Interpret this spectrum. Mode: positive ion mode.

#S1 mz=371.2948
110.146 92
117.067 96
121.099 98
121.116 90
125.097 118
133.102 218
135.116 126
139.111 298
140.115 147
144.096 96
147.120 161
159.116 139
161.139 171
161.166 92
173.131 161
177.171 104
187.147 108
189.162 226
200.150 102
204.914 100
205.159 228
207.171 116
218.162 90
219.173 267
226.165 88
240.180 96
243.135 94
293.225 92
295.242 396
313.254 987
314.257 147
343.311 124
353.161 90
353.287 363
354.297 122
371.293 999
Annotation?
Composition C25H39O2+; not identified further. Elutes at 6.2 min.
Annotated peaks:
121.099: C9H13+
125.097: C8H13O+
133.102: C10H13+
135.116: C10H15+
139.111: C9H15O+
159.116: C12H15+
173.131: C13H17+
187.147: C14H19+
189.162: C14H21+
205.159: C14H21O+
219.173: C15H23O+
243.135: C16H19O2+
293.225: C22H29+
295.242: C22H31+
313.254: C22H33O+
353.287: C25H37O+
371.293: precursor

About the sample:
Organism or sample type: Cyanobacteria
Instrument: maXis
Preparation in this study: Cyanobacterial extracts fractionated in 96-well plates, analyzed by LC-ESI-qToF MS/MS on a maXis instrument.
Method: LC-ESI-qToF MS/MS, maXis
Dataset: Cyanobacteria
